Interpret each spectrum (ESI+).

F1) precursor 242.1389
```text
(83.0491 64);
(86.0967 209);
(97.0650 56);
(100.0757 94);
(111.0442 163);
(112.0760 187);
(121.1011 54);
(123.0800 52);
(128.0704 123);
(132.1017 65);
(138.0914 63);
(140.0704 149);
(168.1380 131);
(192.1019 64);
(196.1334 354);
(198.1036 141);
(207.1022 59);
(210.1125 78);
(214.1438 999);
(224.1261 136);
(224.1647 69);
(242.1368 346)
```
Composition C12H20NO4+; not identified further. Retention 3.6 min.
Peak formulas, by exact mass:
83.0491 = C5H7O+
86.0967 = C5H12N+
97.0650 = C6H9O+
100.0757 = C5H10NO+
111.0442 = C6H7O2+
112.0760 = C6H10NO+
121.1011 = C9H13+
123.0800 = C8H11O+
128.0704 = C6H10NO2+
132.1017 = C6H14NO2+
138.0914 = C8H12NO+
140.0704 = C7H10NO2+
168.1380 = C10H18NO+ (loss of C2H2O3)
192.1019 = C11H14NO2+ (loss of CH6O2)
196.1334 = C11H18NO2+ (loss of CH2O2)
207.1022 = C12H15O3+ (loss of H2O + NH3)
210.1125 = C11H16NO3+ (loss of CH4O)
214.1438 = C11H20NO3+ (loss of CO)
242.1368 = C12H20NO4+ (precursor)

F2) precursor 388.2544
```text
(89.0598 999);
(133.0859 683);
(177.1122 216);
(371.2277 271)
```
[M+NH4]+ of C16H34O9: Octaethylene glycol, OCCOCCOCCOCCOCCOCCOCCOCCO. Class: Organooxygen compounds. Retention 3.6 min.
Peak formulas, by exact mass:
89.0598 = C4H9O2+
133.0859 = C6H13O3+
177.1122 = C8H17O4+
371.2277 = C16H35O9+ (loss of NH3)
Ranked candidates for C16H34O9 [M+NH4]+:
Octaethylene glycol, OCCOCCOCCOCCOCCOCCOCCOCCO: 0.91
something else: 0.09

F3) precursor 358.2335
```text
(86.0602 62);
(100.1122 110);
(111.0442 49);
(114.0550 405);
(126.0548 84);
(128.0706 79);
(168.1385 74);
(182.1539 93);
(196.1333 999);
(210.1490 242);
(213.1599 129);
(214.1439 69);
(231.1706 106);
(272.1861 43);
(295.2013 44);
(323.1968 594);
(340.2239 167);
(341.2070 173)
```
Likely formula C17H31N3O5 ([M+H]+, ion C17H32N3O5+). Retention 3.6 min.
Peak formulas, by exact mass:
86.0602 = C4H8NO+
100.1122 = C6H14N+
111.0442 = C6H7O2+
114.0550 = C5H8NO2+
126.0548 = C6H8NO2+
128.0706 = C6H10NO2+
168.1385 = C10H18NO+
182.1539 = C11H20NO+
196.1333 = C11H18NO2+
210.1490 = C12H20NO2+
213.1599 = C11H21N2O2+
214.1439 = C11H20NO3+
231.1706 = C11H23N2O3+
272.1861 = C14H26NO4+ (loss of C3H6N2O)
295.2013 = C16H27N2O3+ (loss of CH5NO2)
323.1968 = C17H27N2O4+ (loss of H2O + NH3)
340.2239 = C17H30N3O4+ (loss of H2O)
341.2070 = C17H29N2O5+ (loss of NH3)

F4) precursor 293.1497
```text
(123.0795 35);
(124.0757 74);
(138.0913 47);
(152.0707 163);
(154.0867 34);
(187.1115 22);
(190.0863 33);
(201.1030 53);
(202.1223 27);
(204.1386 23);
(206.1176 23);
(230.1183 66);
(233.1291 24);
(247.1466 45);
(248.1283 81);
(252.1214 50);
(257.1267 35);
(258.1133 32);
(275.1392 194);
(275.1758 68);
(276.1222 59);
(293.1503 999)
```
Likely formula C15H20N2O4 ([M+H]+, ion C15H21N2O4+). Retention 3.7 min.
Peak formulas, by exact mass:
123.0795 = C8H11O+
124.0757 = C7H10NO+
138.0913 = C8H12NO+
152.0707 = C8H10NO2+
154.0867 = C8H12NO2+
187.1115 = C13H15O+
190.0863 = C11H12NO2+
201.1030 = C12H13N2O+ (loss of C3H8O3)
202.1223 = C13H16NO+ (loss of C2H5NO3)
204.1386 = C13H18NO+ (loss of C2H3NO3)
206.1176 = C12H16NO2+ (loss of C3H5NO2)
230.1183 = C14H16NO2+ (loss of CH5NO2)
233.1291 = C13H17N2O2+ (loss of C2H4O2)
248.1283 = C14H18NO3+ (loss of CH3NO)
258.1133 = C15H16NO3+ (loss of H2O + NH3)
275.1392 = C15H19N2O3+ (loss of H2O)
276.1222 = C15H18NO4+ (loss of NH3)
293.1503 = C15H21N2O4+ (precursor)
Ranked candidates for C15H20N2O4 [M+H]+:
Epiderstatin, CC1CC(C)C(O)=NC1=CC(=O)CC1CC(=O)N=C(O)C1: 0.10
Bripiodionen, CC(C)C1OC(=C2C(=O)C(CC(N)=O)N=C2O)C=CC1C: 0.05
something else: 0.85

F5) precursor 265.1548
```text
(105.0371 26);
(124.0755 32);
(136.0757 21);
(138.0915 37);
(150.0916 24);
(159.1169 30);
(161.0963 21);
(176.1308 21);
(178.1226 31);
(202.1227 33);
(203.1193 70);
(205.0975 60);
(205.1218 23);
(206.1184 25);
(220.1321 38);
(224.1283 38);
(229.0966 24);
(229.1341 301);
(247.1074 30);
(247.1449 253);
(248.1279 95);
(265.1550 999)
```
Composition C14H21N2O3+; not identified further. Retention 3.7 min.
Peak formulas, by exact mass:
124.0755 = C7H10NO+
136.0757 = C8H10NO+
138.0915 = C8H12NO+
150.0916 = C9H12NO+
159.1169 = C12H15+
161.0963 = C11H13O+
178.1226 = C11H16NO+ (loss of C3H5NO2)
202.1227 = C13H16NO+ (loss of CH5NO2)
205.0975 = C11H13N2O2+ (loss of C3H8O)
206.1184 = C12H16NO2+ (loss of C2H5NO)
224.1283 = C12H18NO3+ (loss of C2H3N)
229.1341 = C14H17N2O+ (loss of 2 H2O)
247.1449 = C14H19N2O2+ (loss of H2O)
248.1279 = C14H18NO3+ (loss of NH3)
265.1550 = C14H21N2O3+ (precursor)

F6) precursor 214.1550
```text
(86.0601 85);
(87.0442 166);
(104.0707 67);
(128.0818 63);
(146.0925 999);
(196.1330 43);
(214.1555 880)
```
Likely formula C10H19N3O2 ([M+H]+, ion C10H20N3O2+). Retention 3.7 min.
Peak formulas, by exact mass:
86.0601 = C4H8NO+
87.0442 = C4H7O2+
104.0707 = C4H10NO2+
128.0818 = C5H10N3O+ (loss of C5H10O)
146.0925 = C5H12N3O2+ (loss of C5H8)
214.1555 = C10H20N3O2+ (precursor)
Ranked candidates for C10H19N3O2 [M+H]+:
CC(C)=CCNC(N)=NCCCC(=O)O: 0.21
N-(3-carboxypropyl)-N-(3-methyl-2-butenyl) guanidine, CC(C)=CCN(CCCC(=O)O)C(=N)N: 0.10
CC(C)=CCOC(=O)CCCN=C(N)N (in silico): 0.06
something else: 0.63

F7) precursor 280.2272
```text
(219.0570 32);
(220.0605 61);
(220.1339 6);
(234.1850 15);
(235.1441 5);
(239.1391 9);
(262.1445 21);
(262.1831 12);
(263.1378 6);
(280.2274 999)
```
No annotation. Retention 3.7 min.

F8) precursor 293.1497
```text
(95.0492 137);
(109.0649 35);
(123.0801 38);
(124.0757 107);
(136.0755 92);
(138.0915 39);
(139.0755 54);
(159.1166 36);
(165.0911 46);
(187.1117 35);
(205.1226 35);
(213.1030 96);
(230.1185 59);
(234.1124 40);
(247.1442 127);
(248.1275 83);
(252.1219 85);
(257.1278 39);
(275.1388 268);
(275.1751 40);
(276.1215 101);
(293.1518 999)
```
Not annotated. Retention 3.8 min.

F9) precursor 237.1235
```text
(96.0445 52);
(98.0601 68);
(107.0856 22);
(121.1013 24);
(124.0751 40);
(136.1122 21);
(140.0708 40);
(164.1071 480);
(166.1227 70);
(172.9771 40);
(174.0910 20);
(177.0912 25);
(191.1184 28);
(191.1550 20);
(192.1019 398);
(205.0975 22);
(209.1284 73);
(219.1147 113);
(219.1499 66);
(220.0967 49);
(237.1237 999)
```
Composition C12H17N2O3+; not identified further. Retention 3.8 min.
Peak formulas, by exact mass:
96.0445 = C5H6NO+
98.0601 = C5H8NO+
107.0856 = C8H11+
121.1013 = C9H13+
124.0751 = C7H10NO+
136.1122 = C9H14N+
140.0708 = C7H10NO2+ (loss of C5H7NO)
164.1071 = C10H14NO+ (loss of C2H3NO2)
166.1227 = C10H16NO+ (loss of C2HNO2)
174.0910 = C11H12NO+ (loss of CH5NO2)
177.0912 = C11H13O2+ (loss of CH4N2O)
191.1184 = C11H15N2O+ (loss of CH2O2)
192.1019 = C11H14NO2+ (loss of CH3NO)
205.0975 = C11H13N2O2+ (loss of CH4O)
209.1284 = C11H17N2O2+ (loss of CO)
220.0967 = C12H14NO3+ (loss of NH3)
237.1237 = C12H17N2O3+ (precursor)

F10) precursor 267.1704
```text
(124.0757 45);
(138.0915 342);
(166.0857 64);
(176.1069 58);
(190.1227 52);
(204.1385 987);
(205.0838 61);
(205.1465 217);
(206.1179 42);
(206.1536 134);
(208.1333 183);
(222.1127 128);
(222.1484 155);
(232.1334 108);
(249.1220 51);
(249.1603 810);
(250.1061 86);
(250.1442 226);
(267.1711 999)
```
Composition C14H23N2O3+; not identified further. Retention 3.8 min.
Peak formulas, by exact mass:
124.0757 = C7H10NO+
138.0915 = C8H12NO+
166.0857 = C9H12NO2+
176.1069 = C11H14NO+ (loss of C3H9NO2)
190.1227 = C12H16NO+ (loss of C2H7NO2)
204.1385 = C13H18NO+ (loss of CH5NO2)
205.1465 = C13H19NO+•
206.1179 = C12H16NO2+ (loss of C2H7NO)
206.1536 = C13H20NO+ (loss of CH3NO2)
208.1333 = C12H18NO2+ (loss of C2H5NO)
222.1127 = C12H16NO3+ (loss of C2H7N)
222.1484 = C13H20NO2+ (loss of CH3NO)
232.1334 = C14H18NO2+ (loss of H2O + NH3)
249.1603 = C14H21N2O2+ (loss of H2O)
250.1442 = C14H20NO3+ (loss of NH3)
267.1711 = C14H23N2O3+ (precursor)

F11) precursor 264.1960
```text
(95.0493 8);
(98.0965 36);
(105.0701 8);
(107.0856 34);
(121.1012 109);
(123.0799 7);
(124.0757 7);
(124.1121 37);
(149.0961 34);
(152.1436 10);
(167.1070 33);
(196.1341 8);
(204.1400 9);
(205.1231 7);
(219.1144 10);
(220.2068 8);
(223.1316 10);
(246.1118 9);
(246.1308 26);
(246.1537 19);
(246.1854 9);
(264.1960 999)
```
Composition C16H26NO2+; not identified further. Retention 3.8 min.
Peak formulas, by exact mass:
95.0493 = C6H7O+
98.0965 = C6H12N+
105.0701 = C8H9+
107.0856 = C8H11+
121.1012 = C9H13+
123.0799 = C8H11O+
124.0757 = C7H10NO+
124.1121 = C8H14N+
149.0961 = C10H13O+
152.1436 = C10H18N+
167.1070 = C10H15O2+ (loss of C6H11N)
196.1341 = C11H18NO2+ (loss of C5H8)
205.1231 = C13H17O2+ (loss of C3H9N)
220.2068 = C15H26N+ (loss of CO2)
246.1854 = C16H24NO+ (loss of H2O)
264.1960 = C16H26NO2+ (precursor)

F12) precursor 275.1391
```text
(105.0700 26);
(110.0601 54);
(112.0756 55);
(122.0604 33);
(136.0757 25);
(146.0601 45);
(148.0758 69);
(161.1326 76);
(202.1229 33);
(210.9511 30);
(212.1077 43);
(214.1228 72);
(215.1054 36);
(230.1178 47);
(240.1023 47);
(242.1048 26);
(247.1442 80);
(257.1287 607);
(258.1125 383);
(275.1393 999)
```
Composition C15H19N2O3+; not identified further. Retention 3.8 min.
Peak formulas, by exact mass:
105.0700 = C8H9+
110.0601 = C6H8NO+
112.0756 = C6H10NO+
122.0604 = C7H8NO+
136.0757 = C8H10NO+
146.0601 = C9H8NO+
148.0758 = C9H10NO+
161.1326 = C12H17+
202.1229 = C13H16NO+ (loss of C2H3NO2)
212.1077 = C14H14NO+ (loss of CH5NO2)
214.1228 = C14H16NO+ (loss of CH3NO2)
230.1178 = C14H16NO2+ (loss of CH3NO)
240.1023 = C15H14NO2+ (loss of H2O + NH3)
247.1442 = C14H19N2O2+ (loss of CO)
257.1287 = C15H17N2O2+ (loss of H2O)
258.1125 = C15H16NO3+ (loss of NH3)
275.1393 = C15H19N2O3+ (precursor)

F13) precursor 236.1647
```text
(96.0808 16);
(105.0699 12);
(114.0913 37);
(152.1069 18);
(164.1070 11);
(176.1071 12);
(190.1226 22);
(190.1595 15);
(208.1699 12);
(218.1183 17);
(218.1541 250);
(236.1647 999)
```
Composition C14H22NO2+; not identified further. Retention 3.9 min.
Peak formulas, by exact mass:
96.0808 = C6H10N+
105.0699 = C8H9+
114.0913 = C6H12NO+
152.1069 = C9H14NO+ (loss of C5H8O)
164.1070 = C10H14NO+ (loss of C4H8O)
176.1071 = C11H14NO+ (loss of C3H8O)
190.1226 = C12H16NO+ (loss of C2H6O)
190.1595 = C13H20N+ (loss of CH2O2)
208.1699 = C13H22NO+ (loss of CO)
218.1541 = C14H20NO+ (loss of H2O)
236.1647 = C14H22NO2+ (precursor)

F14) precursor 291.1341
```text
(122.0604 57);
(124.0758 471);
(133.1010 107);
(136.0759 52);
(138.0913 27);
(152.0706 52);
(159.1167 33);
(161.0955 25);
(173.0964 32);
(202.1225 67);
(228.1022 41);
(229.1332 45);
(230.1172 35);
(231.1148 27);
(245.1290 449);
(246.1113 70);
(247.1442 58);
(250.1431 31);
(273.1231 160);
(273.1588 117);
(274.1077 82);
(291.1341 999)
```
Composition C15H19N2O4+; not identified further. Retention 3.9 min.
Peak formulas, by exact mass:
122.0604 = C7H8NO+
124.0758 = C7H10NO+
133.1010 = C10H13+
136.0759 = C8H10NO+
138.0913 = C8H12NO+
152.0706 = C8H10NO2+
159.1167 = C12H15+
161.0955 = C11H13O+
173.0964 = C12H13O+
202.1225 = C13H16NO+ (loss of C2H3NO3)
228.1022 = C14H14NO2+ (loss of CH5NO2)
229.1332 = C14H17N2O+ (loss of CH2O3)
230.1172 = C14H16NO2+ (loss of CH3NO2)
245.1290 = C14H17N2O2+ (loss of CH2O2)
247.1442 = C14H19N2O2+ (loss of CO2)
273.1231 = C15H17N2O3+ (loss of H2O)
274.1077 = C15H16NO4+ (loss of NH3)
291.1341 = C15H19N2O4+ (precursor)

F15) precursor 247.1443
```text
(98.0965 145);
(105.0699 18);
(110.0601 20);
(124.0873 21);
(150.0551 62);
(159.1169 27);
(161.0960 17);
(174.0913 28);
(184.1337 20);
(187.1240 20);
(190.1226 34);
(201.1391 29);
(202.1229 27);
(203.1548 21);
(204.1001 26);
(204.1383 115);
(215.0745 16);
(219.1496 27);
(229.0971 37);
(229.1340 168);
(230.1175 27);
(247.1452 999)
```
Composition C14H19N2O2+; not identified further. Retention 3.9 min.
Peak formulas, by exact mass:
98.0965 = C6H12N+
105.0699 = C8H9+
110.0601 = C6H8NO+
150.0551 = C8H8NO2+ (loss of C6H11N)
159.1169 = C12H15+ (loss of C2H4N2O2)
161.0960 = C11H13O+ (loss of C3H6N2O)
174.0913 = C11H12NO+ (loss of C3H7NO)
187.1240 = C12H15N2+ (loss of C2H4O2)
190.1226 = C12H16NO+ (loss of C2H3NO)
201.1391 = C13H17N2+ (loss of CH2O2)
202.1229 = C13H16NO+ (loss of CH3NO)
203.1548 = C13H19N2+ (loss of CO2)
204.1383 = C13H18NO+ (loss of HNCO)
219.1496 = C13H19N2O+ (loss of CO)
229.1340 = C14H17N2O+ (loss of H2O)
230.1175 = C14H16NO2+ (loss of NH3)
247.1452 = C14H19N2O2+ (precursor)

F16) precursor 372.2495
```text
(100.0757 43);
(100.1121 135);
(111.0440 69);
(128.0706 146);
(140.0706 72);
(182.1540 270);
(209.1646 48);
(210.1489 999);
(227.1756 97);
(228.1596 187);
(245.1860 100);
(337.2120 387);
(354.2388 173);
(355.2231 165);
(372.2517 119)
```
Composition C18H34N3O5+; not identified further. Class: Fatty Acyls. Retention 4.0 min.
Peak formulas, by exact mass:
100.0757 = C5H10NO+
100.1121 = C6H14N+
111.0440 = C6H7O2+
128.0706 = C6H10NO2+
140.0706 = C7H10NO2+
182.1540 = C11H20NO+
209.1646 = C12H21N2O+
210.1489 = C12H20NO2+
227.1756 = C12H23N2O2+
228.1596 = C12H22NO3+
245.1860 = C12H25N2O3+
337.2120 = C18H29N2O4+ (loss of H2O + NH3)
354.2388 = C18H32N3O4+ (loss of H2O)
355.2231 = C18H31N2O5+ (loss of NH3)
372.2517 = C18H34N3O5+ (precursor)

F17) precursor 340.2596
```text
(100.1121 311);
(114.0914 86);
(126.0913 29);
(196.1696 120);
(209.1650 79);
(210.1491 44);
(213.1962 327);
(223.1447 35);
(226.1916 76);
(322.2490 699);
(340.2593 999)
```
Composition C18H34N3O3+; not identified further. Class: Lactams. Retention 4.0 min.
Peak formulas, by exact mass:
100.1121 = C6H14N+
114.0914 = C6H12NO+
126.0913 = C7H12NO+
196.1696 = C12H22NO+
209.1650 = C12H21N2O+
210.1491 = C12H20NO2+
213.1962 = C12H25N2O+
223.1447 = C12H19N2O2+
226.1916 = C12H24N3O+
322.2490 = C18H32N3O2+ (loss of H2O)
340.2593 = C18H34N3O3+ (precursor)

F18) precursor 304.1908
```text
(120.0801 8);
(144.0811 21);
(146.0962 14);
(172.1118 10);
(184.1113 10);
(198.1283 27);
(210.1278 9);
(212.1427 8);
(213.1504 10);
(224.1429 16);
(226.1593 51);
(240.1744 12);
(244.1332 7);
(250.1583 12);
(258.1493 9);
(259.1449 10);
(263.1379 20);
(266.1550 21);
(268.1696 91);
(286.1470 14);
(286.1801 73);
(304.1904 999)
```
Composition C18H26NO3+; not identified further. Retention 4.0 min.
Peak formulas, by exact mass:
120.0801 = C8H10N+
144.0811 = C10H10N+
146.0962 = C10H12N+
172.1118 = C12H14N+
184.1113 = C13H14N+
198.1283 = C14H16N+
210.1278 = C15H16N+ (loss of C3H10O3)
212.1427 = C15H18N+ (loss of C3H8O3)
213.1504 = C15H19N+•
224.1429 = C16H18N+ (loss of C2H8O3)
226.1593 = C16H20N+ (loss of C2H6O3)
240.1744 = C17H22N+ (loss of CH2O2 + H2O)
244.1332 = C15H18NO2+ (loss of C3H8O)
250.1583 = C18H20N+ (loss of 3 H2O)
258.1493 = C16H20NO2+ (loss of C2H6O)
268.1696 = C18H22NO+ (loss of 2 H2O)
286.1801 = C18H24NO2+ (loss of H2O)
304.1904 = C18H26NO3+ (precursor)

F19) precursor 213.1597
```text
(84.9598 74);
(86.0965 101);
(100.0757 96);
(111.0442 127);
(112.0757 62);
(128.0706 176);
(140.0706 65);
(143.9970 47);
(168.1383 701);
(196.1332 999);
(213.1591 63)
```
Composition C11H21N2O2+; not identified further. Retention 4.1 min.
Peak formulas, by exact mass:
86.0965 = C5H12N+
100.0757 = C5H10NO+
111.0442 = C6H7O2+
112.0757 = C6H10NO+
128.0706 = C6H10NO2+ (loss of C5H11N)
140.0706 = C7H10NO2+ (loss of C4H11N)
168.1383 = C10H18NO+ (loss of CH3NO)
196.1332 = C11H18NO2+ (loss of NH3)
213.1591 = C11H21N2O2+ (precursor)

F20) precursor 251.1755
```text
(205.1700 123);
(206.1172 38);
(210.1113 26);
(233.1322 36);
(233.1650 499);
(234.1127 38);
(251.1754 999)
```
Likely formula C14H22N2O2 ([M+H]+, ion C14H23N2O2+). Retention 4.1 min.
Peak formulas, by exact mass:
205.1700 = C13H21N2+ (loss of CH2O2)
206.1172 = C12H16NO2+ (loss of C2H7N)
233.1650 = C14H21N2O+ (loss of H2O)
251.1754 = C14H23N2O2+ (precursor)

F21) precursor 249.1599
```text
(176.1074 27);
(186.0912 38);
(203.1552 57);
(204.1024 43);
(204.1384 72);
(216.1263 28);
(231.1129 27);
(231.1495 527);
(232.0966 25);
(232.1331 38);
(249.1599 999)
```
Composition C14H21N2O2+; not identified further. Retention 4.1 min.
Peak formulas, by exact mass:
176.1074 = C11H14NO+ (loss of C3H7NO)
186.0912 = C12H12NO+ (loss of C2H9NO)
203.1552 = C13H19N2+ (loss of CH2O2)
204.1024 = C12H14NO2+ (loss of C2H7N)
204.1384 = C13H18NO+ (loss of CH3NO)
231.1495 = C14H19N2O+ (loss of H2O)
232.1331 = C14H18NO2+ (loss of NH3)
249.1599 = C14H21N2O2+ (precursor)

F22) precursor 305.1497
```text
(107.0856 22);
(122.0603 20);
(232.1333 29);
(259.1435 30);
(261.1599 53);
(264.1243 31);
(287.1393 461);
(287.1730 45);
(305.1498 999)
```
Likely formula C16H20N2O4 ([M+H]+, ion C16H21N2O4+). Retention 4.1 min.
Peak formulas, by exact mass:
107.0856 = C8H11+
122.0603 = C7H8NO+
232.1333 = C14H18NO2+ (loss of C2H3NO2)
259.1435 = C15H19N2O2+ (loss of CH2O2)
261.1599 = C15H21N2O2+ (loss of CO2)
287.1393 = C16H19N2O3+ (loss of H2O)
305.1498 = C16H21N2O4+ (precursor)
Ranked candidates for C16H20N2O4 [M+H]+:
CCC1C(=O)NC(C=C2NC(=O)C(CCC(=O)O)=C2C)=C1C: 0.06
CCC1=C(C=C2NC(=O)C(CCC(=O)O)=C2C)NC(=O)C1C: 0.06
CC1=C(CCCCCCC2=C(C)C(=O)NC2=O)C(=O)NC1=O: 0.05
CC(CCC1=CC(=O)NC1=O)CC(C)CC1=CC(=O)NC1=O: 0.04
something else: 0.79

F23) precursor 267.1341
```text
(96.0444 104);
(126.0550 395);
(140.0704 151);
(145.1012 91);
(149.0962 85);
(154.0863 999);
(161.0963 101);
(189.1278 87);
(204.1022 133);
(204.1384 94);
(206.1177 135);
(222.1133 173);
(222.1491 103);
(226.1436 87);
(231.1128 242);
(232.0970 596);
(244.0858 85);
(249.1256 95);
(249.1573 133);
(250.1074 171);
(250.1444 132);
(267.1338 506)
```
Composition C13H19N2O4+; not identified further. Retention 4.1 min.
Peak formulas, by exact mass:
96.0444 = C5H6NO+
126.0550 = C6H8NO2+
140.0704 = C7H10NO2+
145.1012 = C11H13+
149.0962 = C10H13O+
154.0863 = C8H12NO2+
161.0963 = C11H13O+
204.1022 = C12H14NO2+ (loss of CH5NO2)
206.1177 = C12H16NO2+ (loss of CH3NO2)
222.1133 = C12H16NO3+ (loss of CH3NO)
231.1128 = C13H15N2O2+ (loss of 2 H2O)
232.0970 = C13H14NO3+ (loss of H2O + NH3)
250.1074 = C13H16NO4+ (loss of NH3)
267.1338 = C13H19N2O4+ (precursor)

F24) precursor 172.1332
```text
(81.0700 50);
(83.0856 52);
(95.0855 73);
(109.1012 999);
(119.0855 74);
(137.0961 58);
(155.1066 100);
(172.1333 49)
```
Likely formula C9H14O2 ([M+NH4]+, ion C9H18NO2+). Retention 4.2 min.
Peak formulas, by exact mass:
81.0700 = C6H9+ (loss of C3H9NO2)
83.0856 = C6H11+ (loss of C3H7NO2)
95.0855 = C7H11+ (loss of C2H7NO2)
109.1012 = C8H13+ (loss of CH5NO2)
119.0855 = C9H11+ (loss of 2 H2O + NH3)
137.0961 = C9H13O+ (loss of H2O + NH3)
155.1066 = C9H15O2+ (loss of NH3)
172.1333 = C9H18NO2+ (precursor)

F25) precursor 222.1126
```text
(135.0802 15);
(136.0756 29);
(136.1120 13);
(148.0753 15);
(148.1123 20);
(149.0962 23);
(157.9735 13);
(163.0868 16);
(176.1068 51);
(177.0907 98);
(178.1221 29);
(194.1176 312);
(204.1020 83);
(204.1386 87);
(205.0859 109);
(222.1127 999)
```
Composition C12H16NO3+; not identified further. Retention 4.2 min.
Peak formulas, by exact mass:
135.0802 = C9H11O+ (loss of C3H5NO2)
136.0756 = C8H10NO+ (loss of C4H6O2)
136.1120 = C9H14N+ (loss of C3H2O3)
148.0753 = C9H10NO+ (loss of C3H6O2)
148.1123 = C10H14N+ (loss of C2H2O3)
149.0962 = C10H13O+ (loss of C2H3NO2)
176.1068 = C11H14NO+ (loss of CH2O2)
177.0907 = C11H13O2+ (loss of CH3NO)
178.1221 = C11H16NO+ (loss of CO2)
194.1176 = C11H16NO2+ (loss of CO)
204.1020 = C12H14NO2+ (loss of H2O)
205.0859 = C12H13O3+ (loss of NH3)
222.1127 = C12H16NO3+ (precursor)

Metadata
Source given for the study: environmental samples
Mass spectrometer: Q Exactive
Study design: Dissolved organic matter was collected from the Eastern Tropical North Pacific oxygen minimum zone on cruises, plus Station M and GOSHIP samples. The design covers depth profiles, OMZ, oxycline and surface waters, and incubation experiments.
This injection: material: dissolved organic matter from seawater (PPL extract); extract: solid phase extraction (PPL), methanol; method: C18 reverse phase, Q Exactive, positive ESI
Data set: Lab ETNP 2017 and 2018
Repository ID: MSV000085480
